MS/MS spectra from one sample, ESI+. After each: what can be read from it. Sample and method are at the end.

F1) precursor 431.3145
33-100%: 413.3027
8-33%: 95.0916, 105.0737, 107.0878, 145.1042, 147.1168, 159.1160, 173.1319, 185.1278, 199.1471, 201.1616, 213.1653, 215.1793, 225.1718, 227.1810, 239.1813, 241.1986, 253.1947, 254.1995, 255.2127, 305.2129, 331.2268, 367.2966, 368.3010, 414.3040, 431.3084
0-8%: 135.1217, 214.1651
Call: Ion formula C27H43O4+; adduct and structure open. Confidence 1.00. Observed at 5.2 min.
Peak assignments: m/z 413.3027 C27H41O3+ | m/z 367.2966 C26H39O+ | m/z 331.2268 C21H31O3+ | m/z 305.2129 C19H29O3+ | m/z 255.2127 C19H27+ | m/z 253.1947 C19H25+ | m/z 239.1813 C18H23+ | m/z 227.1810 C17H23+ | m/z 215.1793 C16H23+ | m/z 213.1653 C16H21+ | m/z 201.1616 C15H21+ | m/z 199.1471 C15H19+ | m/z 173.1319 C13H17+ | m/z 159.1160 C12H15+ | m/z 147.1168 C11H15+

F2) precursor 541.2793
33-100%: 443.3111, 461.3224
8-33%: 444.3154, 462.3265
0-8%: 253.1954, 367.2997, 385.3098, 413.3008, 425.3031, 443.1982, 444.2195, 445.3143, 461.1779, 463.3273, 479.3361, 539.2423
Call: [M+Na]+ of C26H46O8S; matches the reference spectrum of C12(C)CCC(O)CC1CC(O)C1C2CC(O)C2(C)C(C(C)CCC(CCO)OS(=O)(=O)O)CCC12. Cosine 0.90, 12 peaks. Observed at 4.6 min.
Peak assignments: m/z 461.3224 C26H46NaO5+ | m/z 443.3111 C26H44NaO4+ | m/z 425.3031 C23H46NaO3S+ | m/z 413.3008 C25H42NaO3+

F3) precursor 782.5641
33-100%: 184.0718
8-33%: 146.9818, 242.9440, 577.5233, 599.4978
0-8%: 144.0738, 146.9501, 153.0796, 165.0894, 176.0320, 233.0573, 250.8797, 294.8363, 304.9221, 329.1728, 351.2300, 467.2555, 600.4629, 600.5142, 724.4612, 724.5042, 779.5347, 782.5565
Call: Ion formula C42H82NNaO8P+; adduct and structure open. Likely class: Glycerophospholipids. Confidence 0.97. Observed at 7.4 min.
Peak assignments: m/z 782.5565 C42H82NNaO8P+ (precursor) | m/z 577.5233 C37H69O4+ | m/z 146.9818 C2H5NaO4P+

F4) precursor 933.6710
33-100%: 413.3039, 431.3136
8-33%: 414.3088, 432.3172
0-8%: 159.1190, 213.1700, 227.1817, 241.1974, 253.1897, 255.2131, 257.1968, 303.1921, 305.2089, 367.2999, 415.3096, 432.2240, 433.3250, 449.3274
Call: Ion formula C54H93O12+; adduct and structure open. Likely class: Steroids and steroid derivatives. Confidence 0.99. Observed at 5.2 min.
Peak assignments: m/z 431.3136 C27H43O4+ | m/z 413.3039 C27H41O3+
Candidates for C27H46O6 [2M+H]+, with the chance of each: CC(CCC(O)C(C)C(=O)O)C1CCC2C3C(O)CC4CC(O)CCC4(C)C3CC(O)C12C (0.30) | CC(CCCC(C)(O)C(=O)O)C1CCC2C3C(O)CC4CC(O)CCC4(C)C3CC(O)C12C (0.08) | CC(CCCC(CO)C(=O)O)C1CCC2C3C(O)CC4CC(O)CCC4(C)C3CC(O)C12C (0.06) | CC(CCCC(C)C1C(O)CC2C3C(O)CC4CC(O)CCC4(C)C3CC(O)C21C)C(=O)O (0.04) | other (0.52)

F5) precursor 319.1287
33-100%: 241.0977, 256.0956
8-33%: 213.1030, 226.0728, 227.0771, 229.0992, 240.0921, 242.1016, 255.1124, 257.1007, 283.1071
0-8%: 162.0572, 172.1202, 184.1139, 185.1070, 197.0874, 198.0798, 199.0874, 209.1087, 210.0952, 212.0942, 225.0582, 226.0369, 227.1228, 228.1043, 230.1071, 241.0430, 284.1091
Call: C16H19N2O5+; most likely C16H18N2O5 as [M+H]+. No structure assigned. Confidence 0.93. Observed at 3.3 min.
Peak assignments: m/z 283.1071 C16H15N2O3+ | m/z 256.0956 C15H14NO3+ | m/z 255.1124 C15H15N2O2+ | m/z 241.0977 C14H13N2O2+ | m/z 213.1030 C13H13N2O+ | m/z 185.1070 C12H13N2+
Candidates for C16H18N2O5 [M+H]+, with the chance of each: C=CC1=C(C)C(O)(C=C2NC(=O)C(CCC(=O)O)=C2C)NC1=O (0.09) | C=CC1=C(C)C(=O)NC1(O)C=C1NC(=O)C(CCC(=O)O)=C1C (0.08) | C=CC1=C(C)C(=O)NC1=CC1(O)NC(=O)C(CCC(=O)O)=C1C (0.05) | other (0.78)

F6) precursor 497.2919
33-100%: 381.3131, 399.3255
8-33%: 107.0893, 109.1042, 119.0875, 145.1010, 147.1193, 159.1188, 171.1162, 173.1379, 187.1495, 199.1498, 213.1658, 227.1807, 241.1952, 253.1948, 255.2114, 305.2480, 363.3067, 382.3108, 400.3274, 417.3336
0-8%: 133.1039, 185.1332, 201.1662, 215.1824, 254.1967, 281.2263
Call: Ion formula C27H45O6S+; adduct and structure open. Confidence 0.99. Observed at 4.8 min.
Peak assignments: m/z 417.3336 C27H45O3+ | m/z 399.3255 C27H43O2+ | m/z 281.2263 C21H29+ | m/z 253.1948 C19H25+ | m/z 241.1952 C18H25+ | m/z 215.1824 C13H27S+ | m/z 213.1658 C13H25S+ | m/z 201.1662 C12H25S+ | m/z 199.1498 C12H23S+ | m/z 185.1332 C14H17+ | m/z 171.1162 C13H15+ | m/z 159.1188 C9H19S+ | m/z 147.1193 C8H19S+ | m/z 145.1010 C11H13+ | m/z 133.1039 C7H17S+ | m/z 119.0875 C6H15S+

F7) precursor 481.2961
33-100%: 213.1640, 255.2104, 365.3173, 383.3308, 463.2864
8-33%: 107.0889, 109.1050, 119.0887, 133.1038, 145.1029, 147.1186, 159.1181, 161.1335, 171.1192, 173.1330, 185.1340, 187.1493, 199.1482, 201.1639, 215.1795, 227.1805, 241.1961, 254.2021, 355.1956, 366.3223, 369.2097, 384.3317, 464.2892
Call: Level 3: related to the [M+H-2H2O]+ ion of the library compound, CC(CCCC(C)(O)COS(=O)(=O)O)C1CCC2C3C(O)CC4CC(O)CCC4(C)C3CC(O)C12C, with -O (-15.9949 Da). That gives C27H45O5S+. The link is tentative. Observed at 5.4 min.
Peak assignments: m/z 463.2864 C27H43O4S+ | m/z 383.3308 C27H43O+ | m/z 255.2104 C19H27+ | m/z 215.1795 C16H23+ | m/z 213.1640 C16H21+ | m/z 201.1639 C15H21+ | m/z 199.1482 C15H19+ | m/z 187.1493 C14H19+ | m/z 173.1330 C13H17+ | m/z 171.1192 C10H19S+ | m/z 161.1335 C12H17+ | m/z 159.1181 C12H15+ | m/z 147.1186 C8H19S+ | m/z 145.1029 C8H17S+ | m/z 133.1038 C7H17S+ | m/z 119.0887 C6H15S+

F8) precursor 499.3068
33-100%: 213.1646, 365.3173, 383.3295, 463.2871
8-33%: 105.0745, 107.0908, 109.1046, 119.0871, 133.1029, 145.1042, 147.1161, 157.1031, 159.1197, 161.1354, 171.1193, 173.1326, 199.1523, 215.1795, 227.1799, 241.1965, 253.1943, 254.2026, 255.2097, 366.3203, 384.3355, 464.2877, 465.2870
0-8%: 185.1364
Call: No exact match. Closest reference: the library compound, CC(CCCC(C)(O)COS(=O)(=O)O)C1CCC2C3C(O)CC4CC(O)CCC4(C)C3CC(O)C12C ([M+H-H2O]+ 515.3037), shifted by -15.9949 (-O). That gives C27H47O6S+. The link is tentative. Observed at 5.3 min.
Peak assignments: m/z 463.2871 C27H43O4S+ | m/z 255.2097 C19H27+ | m/z 253.1943 C19H25+ | m/z 227.1799 C17H23+ | m/z 215.1795 C16H23+ | m/z 213.1646 C16H21+ | m/z 199.1523 C12H23S+ | m/z 185.1364 C11H21S+ | m/z 173.1326 C13H17+ | m/z 171.1193 C10H19S+ | m/z 161.1354 C9H21S+ | m/z 159.1197 C9H19S+ | m/z 157.1031 C9H17S+ | m/z 147.1161 C11H15+ | m/z 145.1042 C8H17S+ | m/z 133.1029 C7H17S+ | m/z 119.0871 C6H15S+ | m/z 105.0745 C5H13S+

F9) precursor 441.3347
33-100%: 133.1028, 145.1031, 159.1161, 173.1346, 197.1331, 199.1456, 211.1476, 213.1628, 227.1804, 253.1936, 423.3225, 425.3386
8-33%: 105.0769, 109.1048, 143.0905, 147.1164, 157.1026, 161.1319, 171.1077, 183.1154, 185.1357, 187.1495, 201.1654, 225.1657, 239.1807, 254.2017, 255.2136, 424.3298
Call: Ion formula C29H45O3+; adduct and structure open. Confidence 0.97. Observed at 6.1 min.
Peak assignments: m/z 423.3225 C29H43O2+ | m/z 253.1936 C19H25+ | m/z 239.1807 C18H23+ | m/z 227.1804 C17H23+ | m/z 213.1628 C16H21+ | m/z 211.1476 C16H19+ | m/z 201.1654 C15H21+ | m/z 197.1331 C15H17+ | m/z 187.1495 C14H19+ | m/z 183.1154 C14H15+ | m/z 161.1319 C12H17+ | m/z 159.1161 C12H15+ | m/z 147.1164 C11H15+

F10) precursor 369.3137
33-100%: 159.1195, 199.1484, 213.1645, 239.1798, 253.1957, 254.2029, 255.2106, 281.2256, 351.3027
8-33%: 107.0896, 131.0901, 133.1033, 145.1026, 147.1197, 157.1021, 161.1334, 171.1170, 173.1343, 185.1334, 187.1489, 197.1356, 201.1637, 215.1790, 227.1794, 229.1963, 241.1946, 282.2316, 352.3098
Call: Ion formula C26H41O+; adduct and structure open. Likely class: Steroids and steroid derivatives. Confidence 1.00. Observed at 4.9 min.
Peak assignments: m/z 351.3027 C26H39+ | m/z 281.2256 C21H29+ | m/z 255.2106 C19H27+ | m/z 253.1957 C19H25+ | m/z 241.1946 C18H25+ | m/z 239.1798 C18H23+ | m/z 229.1963 C17H25+ | m/z 227.1794 C17H23+ | m/z 215.1790 C16H23+ | m/z 213.1645 C16H21+ | m/z 201.1637 C15H21+ | m/z 199.1484 C15H19+ | m/z 187.1489 C14H19+ | m/z 185.1334 C14H17+ | m/z 171.1170 C13H15+ | m/z 161.1334 C12H17+ | m/z 157.1021 C12H13+

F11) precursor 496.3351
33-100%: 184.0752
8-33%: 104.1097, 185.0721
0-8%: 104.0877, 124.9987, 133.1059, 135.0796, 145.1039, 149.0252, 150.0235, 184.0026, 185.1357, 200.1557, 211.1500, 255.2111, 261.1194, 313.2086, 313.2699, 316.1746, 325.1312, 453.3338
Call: Ion formula C24H51NO7P+; adduct and structure open. Likely class: Glycerophospholipids. Confidence 0.99. Observed at 6.0 min.
Peak assignments: m/z 453.3338 C23H50O6P+ | m/z 184.0752 C12H10NO+ | m/z 135.0796 C9H11O+

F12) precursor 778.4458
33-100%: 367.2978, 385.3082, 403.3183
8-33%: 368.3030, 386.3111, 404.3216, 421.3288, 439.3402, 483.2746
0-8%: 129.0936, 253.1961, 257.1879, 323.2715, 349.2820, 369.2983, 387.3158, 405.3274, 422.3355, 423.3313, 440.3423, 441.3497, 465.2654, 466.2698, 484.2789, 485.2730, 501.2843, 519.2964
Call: No confident match or formula. Observed at 4.5 min.

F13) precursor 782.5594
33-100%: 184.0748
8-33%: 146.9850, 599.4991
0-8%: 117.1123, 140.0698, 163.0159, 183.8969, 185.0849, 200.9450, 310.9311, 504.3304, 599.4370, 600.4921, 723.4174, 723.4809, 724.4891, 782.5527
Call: Ion formula C42H82NNaO8P+; adduct and structure open. Confidence 0.97. Observed at 8.0 min.
Peak assignments: m/z 724.4891 C38H72NNaO8P+ | m/z 184.0748 C12H10NO+ | m/z 146.9850 C4H4O4P+

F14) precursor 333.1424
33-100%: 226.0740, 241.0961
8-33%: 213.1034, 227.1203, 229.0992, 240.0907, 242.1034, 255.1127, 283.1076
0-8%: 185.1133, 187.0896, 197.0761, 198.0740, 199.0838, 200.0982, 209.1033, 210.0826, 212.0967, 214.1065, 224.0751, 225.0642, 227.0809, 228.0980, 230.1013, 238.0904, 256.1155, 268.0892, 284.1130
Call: C17H21N2O5+; most likely C17H20N2O5 as [M+H]+. No structure assigned. Confidence 0.93. Observed at 3.7 min.
Peak assignments: m/z 283.1076 C16H15N2O3+ | m/z 255.1127 C15H15N2O2+ | m/z 242.1034 C11H16NO5+ | m/z 241.0961 C14H13N2O2+ | m/z 227.0809 C13H11N2O2+ | m/z 213.1034 C13H13N2O+ | m/z 198.0740 C9H12NO4+

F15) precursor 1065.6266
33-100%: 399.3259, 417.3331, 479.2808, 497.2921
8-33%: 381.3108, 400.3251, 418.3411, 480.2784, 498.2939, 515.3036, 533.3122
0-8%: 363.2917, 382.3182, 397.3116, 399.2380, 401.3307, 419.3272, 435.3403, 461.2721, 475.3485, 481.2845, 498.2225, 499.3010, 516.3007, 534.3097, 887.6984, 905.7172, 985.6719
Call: Ion formula C54H97O16S2+; adduct and structure open. Confidence 1.00. Observed at 4.8 min.
Peak assignments: m/z 419.3272 C30H43O+ | m/z 417.3331 C27H45O3+
Candidates for C27H48O8S [2M+H]+, with the chance of each: 5b-Cyprinol sulfate, CC(CCCC(CO)COS(=O)(=O)O)C1CCC2C3C(O)CC4CC(O)CCC4(C)C3CC(O)C12C (0.24) | CC(CCCC(CO)COS(=O)(=O)O)C1CCC2C3C(O)CC4CC(O)CCC4(C)C3C(O)CC12C (0.07) | CC(CCCC(C)(O)COS(=O)(=O)O)C1CCC2C3C(O)CC4CC(O)CCC4(C)C3CC(O)C12C (0.03) | other (0.66)

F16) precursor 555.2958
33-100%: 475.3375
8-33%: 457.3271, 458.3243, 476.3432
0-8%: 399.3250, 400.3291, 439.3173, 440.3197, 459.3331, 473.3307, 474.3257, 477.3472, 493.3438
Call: C27H48NaO8S+; most likely C27H48O8S as [M+Na]+. No structure assigned. Likely class: Steroids and steroid derivatives. Confidence 1.00. Observed at 4.8 min.
Peak assignments: m/z 475.3375 C27H48NaO5+ | m/z 457.3271 C27H46NaO4+ | m/z 439.3173 C24H48NaO3S+

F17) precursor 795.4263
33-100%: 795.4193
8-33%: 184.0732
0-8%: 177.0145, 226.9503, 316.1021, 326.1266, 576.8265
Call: Unknown. Observed at 6.8 min.

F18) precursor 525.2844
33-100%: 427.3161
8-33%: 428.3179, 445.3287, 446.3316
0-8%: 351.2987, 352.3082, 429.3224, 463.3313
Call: C26H46NaO7S+; most likely C26H46O7S as [M+Na]+. No structure assigned. Likely class: Steroids and steroid derivatives. Confidence 0.97. Observed at 5.0 min.
Peak assignments: m/z 445.3287 C26H46NaO4+ | m/z 427.3161 C26H44NaO3+

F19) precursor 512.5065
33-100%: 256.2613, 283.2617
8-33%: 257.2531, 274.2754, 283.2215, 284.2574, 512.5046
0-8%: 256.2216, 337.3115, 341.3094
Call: Ion formula C32H66NO3+; adduct and structure open. Likely class: Fatty Acyls. Confidence 0.99. Observed at 7.5 min.
Peak assignments: m/z 512.5046 C32H66NO3+ (precursor) | m/z 284.2574 C17H34NO2+ | m/z 283.2617 C18H35O2+ | m/z 274.2754 C16H36NO2+ | m/z 256.2613 C16H34NO+
Candidates for C32H65NO3 [M+H]+, with the chance of each: 2-[dodecyl(2-hydroxyethyl)amino]ethyl hexadecanoate, CCCCCCCCCCCCCCCC(=O)OCCN(CCO)CCCCCCCCCCCC (0.11) | other (0.89)

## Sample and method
Source given for the study: animalia
Instrument: maXis
Preparation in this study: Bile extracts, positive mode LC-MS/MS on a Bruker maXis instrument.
Method: positive mode LC-MS/MS, maXis
Material: bile
Data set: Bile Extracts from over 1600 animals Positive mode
